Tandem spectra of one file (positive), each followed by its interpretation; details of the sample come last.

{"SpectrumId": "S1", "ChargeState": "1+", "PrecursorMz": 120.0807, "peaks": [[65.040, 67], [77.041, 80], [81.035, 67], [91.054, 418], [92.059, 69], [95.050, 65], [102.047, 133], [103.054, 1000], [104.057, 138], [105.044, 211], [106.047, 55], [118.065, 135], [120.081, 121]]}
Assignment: Composition C8H10N+; not identified further. (p = 1.00). It comes off at 0.5 min.
Peak formulas, by exact mass: 91.054 = C7H7+ | 102.047 = C8H6+• | 103.054 = C8H7+ | 120.081 = C8H10N+ precursor

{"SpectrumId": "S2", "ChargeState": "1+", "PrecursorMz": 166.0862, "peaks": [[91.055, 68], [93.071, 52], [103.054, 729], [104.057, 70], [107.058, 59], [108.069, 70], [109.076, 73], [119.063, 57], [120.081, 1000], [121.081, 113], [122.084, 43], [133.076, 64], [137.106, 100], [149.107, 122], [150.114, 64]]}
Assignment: Ion C9H12NO2+, likely [M+H]+ of C9H11NO2; structure open. (p = 0.90). It comes off at 0.5 min.
Ranked candidates for C9H11NO2 [M+H]+: 0.10 Phenylalanine, NC(Cc1ccccc1)C(=O)O | 0.90 other
Peak formulas, by exact mass: 91.055 = C7H7+ | 93.071 = C7H9+ | 103.054 = C8H7+ | 120.081 = C8H10N+

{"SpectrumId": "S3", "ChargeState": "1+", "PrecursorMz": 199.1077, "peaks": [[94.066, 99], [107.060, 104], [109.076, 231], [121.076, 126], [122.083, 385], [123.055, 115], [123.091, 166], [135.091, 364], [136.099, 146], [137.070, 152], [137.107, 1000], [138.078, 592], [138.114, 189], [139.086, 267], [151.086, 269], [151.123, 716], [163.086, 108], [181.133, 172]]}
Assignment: Composition C9H15N2O3+; not identified further. (p = 0.99). It comes off at 0.4 min.
Peak formulas, by exact mass: 94.066 = C6H8N+ | 107.060 = C6H7N2+ | 109.076 = C6H9N2+ | 121.076 = C7H9N2+ | 122.083 = C7H10N2+• | 123.055 = C6H7N2O+ | 123.091 = C7H11N2+ | 135.091 = C8H11N2+ | 136.099 = C8H12N2+• | 137.070 = C7H9N2O+ | 137.107 = C8H13N2+ | 138.078 = C7H10N2O+• | 139.086 = C7H11N2O+ | 151.086 = C8H11N2O+ | 163.086 = C9H11N2O+

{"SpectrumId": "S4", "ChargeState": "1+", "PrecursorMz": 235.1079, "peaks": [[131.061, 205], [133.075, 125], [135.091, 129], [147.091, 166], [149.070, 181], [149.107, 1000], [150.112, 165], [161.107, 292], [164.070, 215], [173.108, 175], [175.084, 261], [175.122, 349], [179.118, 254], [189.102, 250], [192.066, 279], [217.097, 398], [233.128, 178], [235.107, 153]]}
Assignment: Ion C12H15N2O3+, likely [M+H]+ of C12H14N2O3; structure open. (p = 0.84). It comes off at 0.7 min.
Peak formulas, by exact mass: 131.061 = C8H7N2+ | 133.075 = C8H9N2+ | 135.091 = C8H11N2+ | 147.091 = C9H11N2+ | 149.107 = C9H13N2+ | 161.107 = C10H13N2+ | 164.070 = C9H10NO2+ | 179.118 = C10H15N2O+ | 189.102 = C11H13N2O+ | 192.066 = C10H10NO3+ | 217.097 = C12H13N2O2+ | 235.107 = C12H15N2O3+ precursor

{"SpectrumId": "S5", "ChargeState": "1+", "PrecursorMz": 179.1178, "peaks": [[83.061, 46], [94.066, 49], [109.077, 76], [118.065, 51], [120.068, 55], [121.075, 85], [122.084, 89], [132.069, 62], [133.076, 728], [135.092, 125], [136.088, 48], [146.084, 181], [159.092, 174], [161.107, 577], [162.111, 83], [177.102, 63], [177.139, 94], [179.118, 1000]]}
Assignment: Composition C10H15N2O+; not identified further. (p = 0.99). It comes off at 0.5 min.
Peak formulas, by exact mass: 83.061 = C4H7N2+ | 94.066 = C6H8N+ | 118.065 = C8H8N+ | 121.075 = C7H9N2+ | 122.084 = C7H10N2+• | 133.076 = C8H9N2+ | 135.092 = C8H11N2+ | 146.084 = C9H10N2+• | 161.107 = C10H13N2+ | 179.118 = C10H15N2O+ precursor

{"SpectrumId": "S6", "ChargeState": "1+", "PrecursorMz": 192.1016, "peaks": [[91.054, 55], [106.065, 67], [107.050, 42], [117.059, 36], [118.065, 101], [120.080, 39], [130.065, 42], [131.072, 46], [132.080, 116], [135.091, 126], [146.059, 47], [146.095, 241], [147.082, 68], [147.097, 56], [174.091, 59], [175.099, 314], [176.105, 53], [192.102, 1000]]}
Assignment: Composition C11H14NO2+; not identified further. (p = 0.98). It comes off at 0.7 min.
Peak formulas, by exact mass: 91.054 = C7H7+ | 106.065 = C7H8N+ | 118.065 = C8H8N+ | 120.080 = C8H10N+ | 130.065 = C9H8N+ | 131.072 = C9H9N+• | 132.080 = C9H10N+ | 146.059 = C9H8NO+ | 146.095 = C10H12N+ | 174.091 = C11H12NO+ | 175.099 = C11H13NO+• | 192.102 = C11H14NO2+ precursor

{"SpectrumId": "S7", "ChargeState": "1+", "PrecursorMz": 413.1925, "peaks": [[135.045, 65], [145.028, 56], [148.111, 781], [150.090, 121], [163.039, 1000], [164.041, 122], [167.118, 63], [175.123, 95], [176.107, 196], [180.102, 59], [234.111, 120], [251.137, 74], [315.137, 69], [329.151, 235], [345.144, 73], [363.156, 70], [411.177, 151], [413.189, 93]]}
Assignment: Ion C19H29N2O8+, likely [M+H]+ of C19H28N2O8; structure open. Likely class: Cinnamic acids and derivatives. (p = 0.91). It comes off at 0.7 min.
Ranked candidates for C19H28N2O8 [M+H]+: 0.18 O=C(C=Cc1ccc(O)c(O)c1)NCCCCNCC(=O)C(O)C(O)C(O)CO (in silico) | 0.82 other
Peak formulas, by exact mass: 145.028 = C9H5O2+ | 148.111 = C10H14N+ | 150.090 = C9H12NO+ | 163.039 = C9H7O3+ | 167.118 = C9H15N2O+ | 175.123 = C11H15N2+ | 176.107 = C11H14NO+ | 180.102 = C10H14NO2+ | 234.111 = C13H16NO3+ | 251.137 = C13H19N2O3+ | 329.151 = C18H21N2O4+ | 345.144 = C18H21N2O5+ | 363.156 = C18H23N2O6+ | 413.189 = C19H29N2O8+ precursor

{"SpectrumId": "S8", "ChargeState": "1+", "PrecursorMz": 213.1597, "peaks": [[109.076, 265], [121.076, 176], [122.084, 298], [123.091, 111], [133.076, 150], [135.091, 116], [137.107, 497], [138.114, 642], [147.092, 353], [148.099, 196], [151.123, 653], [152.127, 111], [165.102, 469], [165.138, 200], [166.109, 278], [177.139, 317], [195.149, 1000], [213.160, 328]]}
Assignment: Composition C11H21N2O2+; not identified further. Likely class: Azoles. (p = 0.99). It comes off at 0.6 min.
Peak formulas, by exact mass: 109.076 = C6H9N2+ | 122.084 = C7H10N2+• | 123.091 = C7H11N2+ | 133.076 = C8H9N2+ | 135.091 = C8H11N2+ | 137.107 = C8H13N2+ | 147.092 = C9H11N2+ | 148.099 = C9H12N2+• | 151.123 = C9H15N2+ | 165.102 = C9H13N2O+ | 165.138 = C10H17N2+ | 177.139 = C11H17N2+ | 195.149 = C11H19N2O+ | 213.160 = C11H21N2O2+ precursor

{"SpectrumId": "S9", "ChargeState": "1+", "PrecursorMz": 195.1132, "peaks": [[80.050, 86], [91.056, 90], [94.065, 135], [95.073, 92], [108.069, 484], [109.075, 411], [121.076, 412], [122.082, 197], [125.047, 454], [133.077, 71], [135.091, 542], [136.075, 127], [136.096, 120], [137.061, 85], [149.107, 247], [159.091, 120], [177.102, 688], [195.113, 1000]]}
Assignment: Ion C10H15N2O2+, likely [M+H]+ of C10H14N2O2; structure open. Likely class: Carboxylic acids and derivatives. (p = 1.00). It comes off at 0.6 min.
Peak formulas, by exact mass: 80.050 = C5H6N+ | 94.065 = C6H8N+ | 108.069 = C6H8N2+• | 109.075 = C6H9N2+ | 121.076 = C7H9N2+ | 125.047 = C6H7NO2+• | 133.077 = C8H9N2+ | 135.091 = C8H11N2+ | 136.075 = C8H10NO+ | 149.107 = C9H13N2+ | 159.091 = C10H11N2+ | 177.102 = C10H13N2O+ | 195.113 = C10H15N2O2+ precursor

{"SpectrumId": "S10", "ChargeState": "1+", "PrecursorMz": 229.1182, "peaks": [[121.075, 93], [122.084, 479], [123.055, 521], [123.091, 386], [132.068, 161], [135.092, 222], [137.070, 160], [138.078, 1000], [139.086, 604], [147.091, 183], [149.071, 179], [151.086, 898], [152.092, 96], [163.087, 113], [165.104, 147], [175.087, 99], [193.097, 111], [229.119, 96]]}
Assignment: Ion C10H17N2O4+, likely [M+H]+ of C10H16N2O4; structure open. Likely class: Diazines. (p = 1.00). It comes off at 0.6 min.
Ranked candidates for C10H16N2O4 [M+H]+: 0.18 1-(5-ethylpyrazin-2-yl)butane-1,2,3,4-tetrol, CCc1cnc(C(O)C(O)C(O)CO)cn1 | 0.14 1-(6-ethylpyrazin-2-yl)butane-1,2,3,4-tetrol, CCc1cncc(C(O)C(O)C(O)CO)n1 | 0.04 1-(5,6-dimethylpyrazin-2-yl)butane-1,2,3,4-tetrol, Cc1ncc(C(O)C(O)C(O)CO)nc1C | 0.64 other
Peak formulas, by exact mass: 121.075 = C7H9N2+ | 122.084 = C7H10N2+• | 123.055 = C6H7N2O+ | 123.091 = C7H11N2+ | 132.068 = C8H8N2+• | 135.092 = C8H11N2+ | 138.078 = C7H10N2O+• | 139.086 = C7H11N2O+ | 147.091 = C9H11N2+ | 149.071 = C8H9N2O+ | 151.086 = C8H11N2O+ | 163.087 = C9H11N2O+ | 175.087 = C10H11N2O+ | 193.097 = C10H13N2O2+ | 229.119 = C10H17N2O4+ precursor

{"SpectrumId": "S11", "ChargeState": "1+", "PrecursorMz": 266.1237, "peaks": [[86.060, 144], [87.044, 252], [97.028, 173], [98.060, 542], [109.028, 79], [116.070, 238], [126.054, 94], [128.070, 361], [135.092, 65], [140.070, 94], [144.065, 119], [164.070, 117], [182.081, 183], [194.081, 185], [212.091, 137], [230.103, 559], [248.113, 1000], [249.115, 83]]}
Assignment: Composition C10H20NO7+; not identified further. Likely class: Carboxylic acids and derivatives. (p = 1.00). It comes off at 0.3 min.
Peak formulas, by exact mass: 86.060 = C4H8NO+ | 87.044 = C4H7O2+ | 97.028 = C5H5O2+ | 98.060 = C5H8NO+ | 109.028 = C6H5O2+ | 116.070 = C5H10NO2+ | 126.054 = C6H8NO2+ | 128.070 = C6H10NO2+ | 140.070 = C7H10NO2+ | 144.065 = C6H10NO3+ | 164.070 = C9H10NO2+ | 182.081 = C9H12NO3+ | 194.081 = C10H12NO3+ | 212.091 = C10H14NO4+ | 230.103 = C10H16NO5+ | 248.113 = C10H18NO6+

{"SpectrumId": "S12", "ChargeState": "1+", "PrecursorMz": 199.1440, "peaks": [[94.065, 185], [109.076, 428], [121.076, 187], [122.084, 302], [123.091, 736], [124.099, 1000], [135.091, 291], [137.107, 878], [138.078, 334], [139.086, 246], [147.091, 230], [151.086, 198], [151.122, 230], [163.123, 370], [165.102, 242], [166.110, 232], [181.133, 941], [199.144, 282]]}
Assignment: Composition C10H19N2O2+; not identified further. (p = 0.99). It comes off at 0.4 min.
Peak formulas, by exact mass: 94.065 = C6H8N+ | 109.076 = C6H9N2+ | 121.076 = C7H9N2+ | 122.084 = C7H10N2+• | 123.091 = C7H11N2+ | 135.091 = C8H11N2+ | 137.107 = C8H13N2+ | 138.078 = C7H10N2O+• | 139.086 = C7H11N2O+ | 147.091 = C9H11N2+ | 151.086 = C8H11N2O+ | 151.122 = C9H15N2+ | 163.123 = C10H15N2+ | 165.102 = C9H13N2O+ | 166.110 = C9H14N2O+• | 181.133 = C10H17N2O+ | 199.144 = C10H19N2O2+ precursor

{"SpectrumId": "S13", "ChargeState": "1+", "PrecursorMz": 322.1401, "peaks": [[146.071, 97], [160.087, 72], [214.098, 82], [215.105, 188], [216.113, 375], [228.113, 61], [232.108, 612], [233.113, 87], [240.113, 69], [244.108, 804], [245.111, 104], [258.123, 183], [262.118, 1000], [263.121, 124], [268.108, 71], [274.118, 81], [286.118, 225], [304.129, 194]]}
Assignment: Ion C15H20N3O5+, likely [M+H]+ of C15H19N3O5; structure open. (p = 0.98). It comes off at 0.6 min.
Peak formulas, by exact mass: 146.071 = C8H8N3+ | 160.087 = C9H10N3+ | 214.098 = C12H12N3O+ | 215.105 = C14H15O2+ | 216.113 = C12H14N3O+ | 228.113 = C13H14N3O+ | 232.108 = C12H14N3O2+ | 240.113 = C14H14N3O+ | 244.108 = C13H14N3O2+ | 258.123 = C14H16N3O2+ | 262.118 = C13H16N3O3+ | 268.108 = C15H14N3O2+ | 274.118 = C14H16N3O3+ | 286.118 = C15H16N3O3+ | 304.129 = C15H18N3O4+

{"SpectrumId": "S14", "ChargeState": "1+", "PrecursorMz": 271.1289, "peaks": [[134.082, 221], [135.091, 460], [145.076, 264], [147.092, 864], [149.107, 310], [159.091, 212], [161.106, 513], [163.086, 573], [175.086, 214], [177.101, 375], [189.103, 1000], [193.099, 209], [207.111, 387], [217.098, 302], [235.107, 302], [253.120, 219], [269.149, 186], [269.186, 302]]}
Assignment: Ion C12H19N2O5+, likely [M+H]+ of C12H18N2O5; structure open. (p = 0.96). It comes off at 0.8 min.
Peak formulas, by exact mass: 135.091 = C8H11N2+ | 145.076 = C9H9N2+ | 147.092 = C9H11N2+ | 149.107 = C9H13N2+ | 159.091 = C10H11N2+ | 161.106 = C10H13N2+ | 163.086 = C9H11N2O+ | 175.086 = C10H11N2O+ | 177.101 = C10H13N2O+ | 189.103 = C11H13N2O+ | 217.098 = C12H13N2O2+ | 235.107 = C12H15N2O3+

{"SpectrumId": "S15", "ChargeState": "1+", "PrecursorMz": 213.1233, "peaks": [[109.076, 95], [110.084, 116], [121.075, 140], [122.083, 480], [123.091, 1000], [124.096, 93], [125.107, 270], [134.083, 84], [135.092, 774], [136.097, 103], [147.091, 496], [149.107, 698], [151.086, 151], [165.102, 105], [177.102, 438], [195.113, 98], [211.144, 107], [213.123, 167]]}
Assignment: Ion C10H17N2O3+, likely [M+H]+ of C10H16N2O3; structure open. Likely class: Diazines. (p = 0.99). It comes off at 0.7 min.
Ranked candidates for C10H16N2O3 [M+H]+: 0.13 4-(5,6-dimethylpyrazin-2-yl)butane-1,2,3-triol, Cc1ncc(CC(O)C(O)CO)nc1C | 0.06 Cc1cnc(C)c(CC(O)C(O)CO)n1 (in silico) | 0.03 Cc1cnc(CC(O)C(O)CO)c(C)n1 (in silico) | 0.78 other
Peak formulas, by exact mass: 109.076 = C6H9N2+ | 121.075 = C7H9N2+ | 122.083 = C7H10N2+• | 123.091 = C7H11N2+ | 125.107 = C7H13N2+ | 135.092 = C8H11N2+ | 147.091 = C9H11N2+ | 149.107 = C9H13N2+ | 151.086 = C8H11N2O+ | 165.102 = C9H13N2O+ | 177.102 = C10H13N2O+ | 195.113 = C10H15N2O2+ | 213.123 = C10H17N2O3+ precursor

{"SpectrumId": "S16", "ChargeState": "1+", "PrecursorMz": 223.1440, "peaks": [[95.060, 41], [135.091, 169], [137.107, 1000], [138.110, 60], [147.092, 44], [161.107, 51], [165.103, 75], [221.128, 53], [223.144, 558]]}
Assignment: Composition C12H19N2O2+; not identified further. (p = 0.98). It comes off at 0.6 min.
Peak formulas, by exact mass: 95.060 = C5H7N2+ | 135.091 = C8H11N2+ | 137.107 = C8H13N2+ | 147.092 = C9H11N2+ | 161.107 = C10H13N2+ | 165.103 = C9H13N2O+ | 223.144 = C12H19N2O2+ precursor

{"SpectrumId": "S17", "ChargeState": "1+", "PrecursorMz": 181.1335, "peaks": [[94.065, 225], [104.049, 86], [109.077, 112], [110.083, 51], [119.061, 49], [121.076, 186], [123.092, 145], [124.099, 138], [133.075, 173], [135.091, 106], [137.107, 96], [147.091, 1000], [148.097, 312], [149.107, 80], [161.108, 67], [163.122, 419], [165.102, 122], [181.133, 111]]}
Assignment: Ion C10H17N2O+, likely [M+H]+ of C10H16N2O; structure open. (p = 0.99). It comes off at 0.6 min.
Peak formulas, by exact mass: 94.065 = C6H8N+ | 104.049 = C7H6N+ | 109.077 = C6H9N2+ | 119.061 = C7H7N2+ | 121.076 = C7H9N2+ | 123.092 = C7H11N2+ | 133.075 = C8H9N2+ | 135.091 = C8H11N2+ | 137.107 = C8H13N2+ | 147.091 = C9H11N2+ | 149.107 = C9H13N2+ | 163.122 = C10H15N2+ | 165.102 = C9H13N2O+ | 181.133 = C10H17N2O+ precursor

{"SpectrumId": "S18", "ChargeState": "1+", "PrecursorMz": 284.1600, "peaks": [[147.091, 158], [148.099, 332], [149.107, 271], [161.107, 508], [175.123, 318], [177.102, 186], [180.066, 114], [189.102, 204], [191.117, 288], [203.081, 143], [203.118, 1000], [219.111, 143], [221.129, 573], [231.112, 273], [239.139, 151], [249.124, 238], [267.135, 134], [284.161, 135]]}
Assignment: Composition C13H22N3O4+; not identified further. (p = 0.91). It comes off at 0.7 min.
Peak formulas, by exact mass: 147.091 = C9H11N2+ | 148.099 = C9H12N2+• | 149.107 = C9H13N2+ | 161.107 = C10H13N2+ | 175.123 = C11H15N2+ | 177.102 = C10H13N2O+ | 180.066 = C9H10NO3+ | 189.102 = C11H13N2O+ | 191.117 = C11H15N2O+ | 203.081 = C11H11N2O2+ | 203.118 = C12H15N2O+ | 221.129 = C12H17N2O2+ | 231.112 = C13H15N2O2+ | 239.139 = C12H19N2O3+ | 249.124 = C13H17N2O3+ | 267.135 = C13H19N2O4+ | 284.161 = C13H22N3O4+ precursor

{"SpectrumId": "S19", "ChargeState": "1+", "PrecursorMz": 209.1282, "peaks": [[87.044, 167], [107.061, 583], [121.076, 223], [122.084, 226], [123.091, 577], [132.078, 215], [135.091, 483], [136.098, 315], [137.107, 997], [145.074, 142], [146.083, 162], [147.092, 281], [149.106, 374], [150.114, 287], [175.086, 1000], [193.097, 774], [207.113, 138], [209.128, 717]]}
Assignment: Composition C11H17N2O2+; not identified further. (p = 0.98). It comes off at 0.4 min.
Peak formulas, by exact mass: 87.044 = C4H7O2+ | 107.061 = C6H7N2+ | 121.076 = C7H9N2+ | 122.084 = C7H10N2+• | 123.091 = C7H11N2+ | 135.091 = C8H11N2+ | 136.098 = C8H12N2+• | 137.107 = C8H13N2+ | 147.092 = C9H11N2+ | 149.106 = C9H13N2+ | 150.114 = C9H14N2+• | 175.086 = C10H11N2O+ | 193.097 = C10H13N2O2+ | 209.128 = C11H17N2O2+ precursor

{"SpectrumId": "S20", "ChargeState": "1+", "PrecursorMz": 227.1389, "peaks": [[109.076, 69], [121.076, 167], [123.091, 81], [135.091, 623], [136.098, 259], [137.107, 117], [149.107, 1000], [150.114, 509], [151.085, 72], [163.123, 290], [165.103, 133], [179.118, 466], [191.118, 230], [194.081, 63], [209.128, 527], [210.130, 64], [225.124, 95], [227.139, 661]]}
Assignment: Ion C11H19N2O3+, likely [M+H]+ of C11H18N2O3; structure open. (p = 0.99). It comes off at 0.3 min.
Peak formulas, by exact mass: 109.076 = C6H9N2+ | 121.076 = C7H9N2+ | 123.091 = C7H11N2+ | 135.091 = C8H11N2+ | 136.098 = C8H12N2+• | 137.107 = C8H13N2+ | 149.107 = C9H13N2+ | 150.114 = C9H14N2+• | 163.123 = C10H15N2+ | 179.118 = C10H15N2O+ | 191.118 = C11H15N2O+ | 209.128 = C11H17N2O2+ | 227.139 = C11H19N2O3+ precursor

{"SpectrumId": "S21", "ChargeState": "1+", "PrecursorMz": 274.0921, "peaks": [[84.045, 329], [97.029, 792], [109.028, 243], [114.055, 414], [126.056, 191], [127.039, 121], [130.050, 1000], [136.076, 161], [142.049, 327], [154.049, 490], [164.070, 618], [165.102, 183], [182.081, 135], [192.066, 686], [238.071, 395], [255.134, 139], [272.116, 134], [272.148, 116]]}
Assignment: Ion C11H16NO7+, likely [M+H]+ of C11H15NO7; structure open. Likely class: Carboxylic acids and derivatives. (p = 0.73). It comes off at 0.3 min.
Ranked candidates for C11H17NO8 [M+H-H2O]+: 0.08 O=C(O)C1CCC(=O)N1CC1(O)OCC(O)C(O)C1O | 0.07 N-Fructosyl pyroglutamate, O=C(O)C1CCC(=O)N1CC1(O)OC(CO)C(O)C1O | 0.85 other
Peak formulas, by exact mass: 84.045 = C4H6NO+ | 97.029 = C5H5O2+ | 109.028 = C6H5O2+ | 114.055 = C5H8NO2+ | 126.056 = C6H8NO2+ | 127.039 = C6H7O3+ | 130.050 = C5H8NO3+ | 136.076 = C8H10NO+ | 142.049 = C6H8NO3+ | 154.049 = C7H8NO3+ | 164.070 = C9H10NO2+ | 182.081 = C9H12NO3+ | 192.066 = C10H10NO3+ | 238.071 = C11H12NO5+

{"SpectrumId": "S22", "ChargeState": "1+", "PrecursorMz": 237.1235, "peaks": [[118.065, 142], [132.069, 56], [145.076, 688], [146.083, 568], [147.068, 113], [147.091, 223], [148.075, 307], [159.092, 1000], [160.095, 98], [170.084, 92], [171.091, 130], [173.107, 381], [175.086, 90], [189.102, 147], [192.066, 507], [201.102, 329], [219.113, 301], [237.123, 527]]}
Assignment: Composition C12H17N2O3+; not identified further. (p = 0.99). It comes off at 0.5 min.
Peak formulas, by exact mass: 118.065 = C8H8N+ | 145.076 = C9H9N2+ | 146.083 = C9H10N2+• | 147.068 = C9H9NO+• | 147.091 = C9H11N2+ | 148.075 = C9H10NO+ | 159.092 = C10H11N2+ | 171.091 = C11H11N2+ | 173.107 = C11H13N2+ | 175.086 = C10H11N2O+ | 189.102 = C11H13N2O+ | 192.066 = C10H10NO3+ | 201.102 = C12H13N2O+ | 219.113 = C12H15N2O2+ | 237.123 = C12H17N2O3+ precursor

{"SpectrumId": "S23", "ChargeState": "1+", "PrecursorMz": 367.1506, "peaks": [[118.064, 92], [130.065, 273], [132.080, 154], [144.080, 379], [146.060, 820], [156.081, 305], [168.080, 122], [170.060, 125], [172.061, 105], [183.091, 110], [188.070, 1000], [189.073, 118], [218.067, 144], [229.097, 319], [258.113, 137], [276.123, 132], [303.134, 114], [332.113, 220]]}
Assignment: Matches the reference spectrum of 1-beta-D-Glucopyranosyl-L-tryptophan. Formula C17H22N2O7, ion [M+H]+, structure NC(Cc1cn(C2OC(CO)C(O)C(O)C2O)c2ccccc12)C(=O)O. (Nucleosides, nucleotides, and analogues / Nucleoside and nucleotide analogues). It comes off at 0.8 min.
Peak formulas, by exact mass: 118.064 = C8H8N+ | 130.065 = C9H8N+ indolylmethyl (quinolinium) | 132.080 = C9H10N+ | 144.080 = C10H10N+ | 146.060 = C9H8NO+ | 156.081 = C11H10N+ | 168.080 = C12H10N+ | 170.060 = C11H8NO+ | 183.091 = C12H11N2+ | 188.070 = C11H10NO2+ | 218.067 = C8H12NO6+ | 229.097 = C13H13N2O2+ | 258.113 = C15H16NO3+ | 276.123 = C15H18NO4+ | 303.134 = C16H19N2O4+ | 332.113 = C17H18NO6+

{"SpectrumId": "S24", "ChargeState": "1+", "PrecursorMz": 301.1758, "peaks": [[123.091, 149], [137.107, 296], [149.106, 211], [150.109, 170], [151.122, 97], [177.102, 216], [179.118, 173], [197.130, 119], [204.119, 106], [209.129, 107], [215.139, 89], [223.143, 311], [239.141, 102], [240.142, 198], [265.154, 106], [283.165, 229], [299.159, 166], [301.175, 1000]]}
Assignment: Tentative composition C14H25N2O5+. (p = 0.54). It comes off at 0.5 min.
Ranked candidates for C14H24N2O5 [M+H]+: 0.23 CC12CN3CC(C)(CN(C1)C3C(O)C(O)C(O)CO)C2=O | 0.77 other
Peak formulas, by exact mass: 123.091 = C7H11N2+ | 137.107 = C8H13N2+ | 149.106 = C9H13N2+ | 151.122 = C9H15N2+ | 179.118 = C10H15N2O+ | 209.129 = C11H17N2O2+ | 215.139 = C10H19N2O3+ | 223.143 = C12H19N2O2+ | 265.154 = C14H21N2O3+ | 283.165 = C14H23N2O4+ | 301.175 = C14H25N2O5+ precursor

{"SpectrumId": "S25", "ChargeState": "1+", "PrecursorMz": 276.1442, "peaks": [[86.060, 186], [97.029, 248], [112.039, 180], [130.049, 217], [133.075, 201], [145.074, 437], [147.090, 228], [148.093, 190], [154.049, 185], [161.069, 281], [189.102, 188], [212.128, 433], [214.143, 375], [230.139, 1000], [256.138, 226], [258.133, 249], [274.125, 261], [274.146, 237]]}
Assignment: Composition C12H22NO6+; not identified further. Likely class: Carboxylic acids and derivatives. (p = 0.98). It comes off at 0.4 min.
Peak formulas, by exact mass: 86.060 = C4H8NO+ | 97.029 = C5H5O2+ | 112.039 = C5H6NO2+ | 130.049 = C5H8NO3+ | 212.128 = C11H18NO3+ | 214.143 = C11H20NO3+ | 230.139 = C11H20NO4+ | 258.133 = C12H20NO5+

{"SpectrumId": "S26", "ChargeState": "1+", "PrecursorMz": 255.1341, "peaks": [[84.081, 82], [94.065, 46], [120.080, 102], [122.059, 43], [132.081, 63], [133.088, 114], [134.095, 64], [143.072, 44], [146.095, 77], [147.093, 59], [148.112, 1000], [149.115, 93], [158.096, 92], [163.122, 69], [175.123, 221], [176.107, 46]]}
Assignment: Ion C12H19N2O4+, likely [M+H]+ of C12H18N2O4; structure open. (p = 0.89). It comes off at 0.8 min.
Ranked candidates for C12H18N2O4 [M+H]+: 0.30 pyrraline, NC(CCCCn1c(C=O)ccc1CO)C(=O)O | 0.70 other
Peak formulas, by exact mass: 84.081 = C5H10N+ | 94.065 = C6H8N+ | 120.080 = C8H10N+ | 122.059 = C7H8NO+ | 132.081 = C9H10N+ | 133.088 = C9H11N+• | 146.095 = C10H12N+ | 148.112 = C10H14N+ | 158.096 = C11H12N+ | 163.122 = C10H15N2+ | 175.123 = C11H15N2+ | 176.107 = C11H14NO+

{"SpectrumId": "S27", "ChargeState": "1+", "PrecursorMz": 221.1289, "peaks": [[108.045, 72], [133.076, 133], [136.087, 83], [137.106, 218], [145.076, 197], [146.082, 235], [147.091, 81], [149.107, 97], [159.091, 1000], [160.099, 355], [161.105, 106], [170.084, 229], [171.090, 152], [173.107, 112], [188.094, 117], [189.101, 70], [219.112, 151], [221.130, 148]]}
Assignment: Composition C12H17N2O2+; not identified further. (p = 1.00). It comes off at 0.7 min.
Peak formulas, by exact mass: 108.045 = C6H6NO+ | 133.076 = C8H9N2+ | 137.106 = C8H13N2+ | 145.076 = C9H9N2+ | 147.091 = C9H11N2+ | 149.107 = C9H13N2+ | 159.091 = C10H11N2+ | 160.099 = C10H12N2+• | 170.084 = C11H10N2+• | 171.090 = C11H11N2+ | 173.107 = C11H13N2+ | 188.094 = C11H12N2O+• | 189.101 = C11H13N2O+ | 221.130 = C12H17N2O2+ precursor

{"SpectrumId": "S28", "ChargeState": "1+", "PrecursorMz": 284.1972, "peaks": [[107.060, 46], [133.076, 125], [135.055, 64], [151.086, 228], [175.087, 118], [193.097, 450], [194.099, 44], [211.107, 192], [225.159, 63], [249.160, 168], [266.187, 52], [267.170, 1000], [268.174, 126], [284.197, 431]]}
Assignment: Composition C14H26N3O3+; not identified further. (p = 0.93). It comes off at 0.8 min.
Peak formulas, by exact mass: 107.060 = C6H7N2+ | 133.076 = C8H9N2+ | 135.055 = C7H7N2O+ | 151.086 = C8H11N2O+ | 211.107 = C10H15N2O3+ | 225.159 = C12H21N2O2+ | 249.160 = C14H21N2O2+ | 266.187 = C14H24N3O2+ | 267.170 = C14H23N2O3+ | 284.197 = C14H26N3O3+ precursor

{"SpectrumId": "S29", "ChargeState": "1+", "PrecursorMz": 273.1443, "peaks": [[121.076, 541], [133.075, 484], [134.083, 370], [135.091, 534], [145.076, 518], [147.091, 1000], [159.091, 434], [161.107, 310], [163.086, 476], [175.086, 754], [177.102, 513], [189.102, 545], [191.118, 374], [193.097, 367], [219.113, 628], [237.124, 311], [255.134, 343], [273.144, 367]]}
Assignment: Ion C12H21N2O5+, likely [M+H]+ of C12H20N2O5; structure open. Likely class: Diazines. (p = 0.98). It comes off at 0.4 min.
Ranked candidates for C12H20N2O5 [M+H]+: 0.18 4-[5-(3,4-dihydroxybutyl)pyrazin-2-yl]butane-1,2,3-triol, OCC(O)CCc1cnc(CC(O)C(O)CO)cn1 | 0.82 other
Peak formulas, by exact mass: 121.076 = C7H9N2+ | 133.075 = C8H9N2+ | 134.083 = C8H10N2+• | 135.091 = C8H11N2+ | 145.076 = C9H9N2+ | 147.091 = C9H11N2+ | 159.091 = C10H11N2+ | 161.107 = C10H13N2+ | 163.086 = C9H11N2O+ | 175.086 = C10H11N2O+ | 177.102 = C10H13N2O+ | 189.102 = C11H13N2O+ | 191.118 = C11H15N2O+ | 193.097 = C10H13N2O2+ | 219.113 = C12H15N2O2+ | 237.124 = C12H17N2O3+ | 255.134 = C12H19N2O4+ | 273.144 = C12H21N2O5+ precursor

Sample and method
Organism: Solanum tuberosum
Acquired on: maXis
Preparation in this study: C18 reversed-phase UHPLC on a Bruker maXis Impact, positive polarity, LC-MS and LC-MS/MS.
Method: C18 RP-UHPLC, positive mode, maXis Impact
Project: Food potato 2018
Repository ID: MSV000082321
